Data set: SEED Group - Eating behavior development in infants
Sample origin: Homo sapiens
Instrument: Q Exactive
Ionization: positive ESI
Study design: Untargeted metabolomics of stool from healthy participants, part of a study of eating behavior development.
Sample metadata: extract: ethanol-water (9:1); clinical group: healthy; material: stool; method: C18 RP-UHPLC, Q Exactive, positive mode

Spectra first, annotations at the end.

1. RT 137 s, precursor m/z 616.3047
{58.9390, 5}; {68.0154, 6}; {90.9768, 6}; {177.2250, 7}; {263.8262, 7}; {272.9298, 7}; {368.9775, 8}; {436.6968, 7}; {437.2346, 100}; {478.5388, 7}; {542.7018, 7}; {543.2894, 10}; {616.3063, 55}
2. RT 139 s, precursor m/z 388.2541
{87.0441, 5} (C4H7O2+); {89.0597, 100} (C4H9O2+ (*CCOCCO)); {90.0629, 2}; {133.0859, 56}; {177.1121, 14} (C8H17O4+ (*CCOCCOCCOCCO)); {371.2276, 11} (C16H35O9+ (NH3 lost))
3. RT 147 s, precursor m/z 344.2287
{84.9599, 2}; {86.0965, 2}; {87.0441, 6} (C4H7O2+); {89.0597, 100} (C4H9O2+ (*CCOCCO)); {90.0631, 3}; {107.0702, 2}; {133.0859, 60}; {177.1123, 15} (C8H17O4+ (*CCOCCOCCOCCO)); {204.9332, 3}; {221.0154, 6}; {221.1384, 2}; {232.9283, 12}; {239.0262, 12}; {239.1493, 2}; {250.9385, 6}; {257.0363, 3}; {299.0477, 3}; {327.2012, 25} (C14H31O8+ (NH3 lost))
4. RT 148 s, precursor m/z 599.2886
{87.0442, 3} (C4H7O2+); {89.0597, 6} (C4H9O2+); {124.9996, 4}; {133.0860, 4}; {169.0260, 1}; {437.2357, 40} (C18H38NaO10+); {438.2400, 4}; {599.2889, 100} (precursor)
5. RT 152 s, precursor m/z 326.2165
{73.0286, 7} (C3H5O2+); {87.0441, 8} (C4H7O2+); {89.0597, 100} (C4H9O2+); {90.0630, 2}; {115.0754, 9} (C6H11O2+); {131.0704, 2}; {133.0860, 63}; {177.1122, 10} (C8H17O4+); {221.1386, 3}; {309.1900, 2}; {326.2171, 30} (precursor)
6. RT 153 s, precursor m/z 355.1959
{73.0287, 90} (C3H5O2+); {87.0442, 5} (C4H7O2+); {89.0598, 100} (C4H9O2+); {90.0631, 3}; {107.0703, 2}; {133.0860, 47}; {177.1121, 7} (C8H17O4+); {327.2015, 3}
7. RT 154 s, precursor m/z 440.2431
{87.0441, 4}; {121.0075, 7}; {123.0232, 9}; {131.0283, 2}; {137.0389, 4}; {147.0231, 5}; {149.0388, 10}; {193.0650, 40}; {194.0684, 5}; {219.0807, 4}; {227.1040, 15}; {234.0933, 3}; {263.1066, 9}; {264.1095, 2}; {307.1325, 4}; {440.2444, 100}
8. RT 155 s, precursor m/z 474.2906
{59.0496, 3}; {60.0812, 3}; {87.0441, 45} (C4H7O2+); {89.0597, 81} (C4H9O2+); {90.0630, 3}; {103.0390, 100} (C4H7O3+); {103.0752, 4}; {104.0423, 3}; {107.0700, 3}; {113.0598, 4}; {117.0909, 2}; {121.0858, 3}; {129.0545, 3}; {131.0703, 14} (C6H11O3+); {133.0859, 62}; {134.0895, 2}; {147.0652, 14} (C6H11O4+); {161.0446, 2}; {163.0965, 4}; {175.0966, 7} (C8H15O4+); {177.1121, 18} (C8H17O4+); {191.0916, 6} (C8H15O5+); {207.1230, 4} (C9H19O5+); {221.1387, 3}; {235.1176, 7} (C10H19O6+); {429.2330, 14} (C18H37O11+ (C2H7N lost)); {447.3459, 4}; {474.2916, 5} (precursor)

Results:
1 (616.3047): Not annotated.
2 (388.2541): C16H34O9, seen as [M+NH4]+; assigned to Octaethylene glycol, OCCOCCOCCOCCOCCOCCOCCOCCO.
Structure candidates for C16H34O9 [M+NH4]+, most likely first: Octaethylene glycol, OCCOCCOCCOCCOCCOCCOCCOCCO, p=91% | something else, p=9%
3 (344.2287): C14H30O8, seen as [M+NH4]+; assigned to heptaethylene glycol, OCCOCCOCCOCCOCCOCCOCCO.
Structure candidates for C14H30O8 [M+NH4]+, most likely first: heptaethylene glycol, OCCOCCOCCOCCOCCOCCOCCO, p=94% | something else, p=6%
4 (599.2886): C24H48NaO15+; most likely C24H48O15 as [M+Na]+. No structure assigned. Class: Organooxygen compounds. This ion alone may not settle the call.
5 (326.2165): C14H32NO7+; most likely C14H28O7 as [M+NH4]+. No structure assigned.
Structure candidates, most likely first: 21-Crown-7, C1COCCOCCOCCOCCOCCOCCO1 as [M+NH4]+, p=45% | C=COCCOCCOCCOCCOCCOCCO as [M+NH4]+, p=12% | 2-methyl-1,3,6,9,12,15,18-heptaoxacycloicosane, CC1OCCOCCOCCOCCOCCOCCO1 as [M+NH4]+, p=7% | NCCOCCOCCOCCOCCOCCOCCO as [M+H]+, p=3% | something else, p=33%
6 (355.1959): C15H31O9+; most likely C15H30O9 as [M+H]+. No structure assigned. Class: Carboxylic acids and derivatives.
Structure candidates for C15H30O9 [M+H]+, most likely first: O=COCCOCCOCCOCCOCCOCCOCCO (in silico), p=22% | something else, p=78%
7 (440.2431): Unassigned.
8 (474.2906): C20H44NO11+; most likely C20H40O11 as [M+NH4]+. No structure assigned. (p = 0.98).
Structure candidates for C20H40O11 [M+NH4]+, most likely first: CCOC(=O)COCCOCCOCCOCCOCCOCCOCCOCCO (in silico), p=19% | something else, p=81%
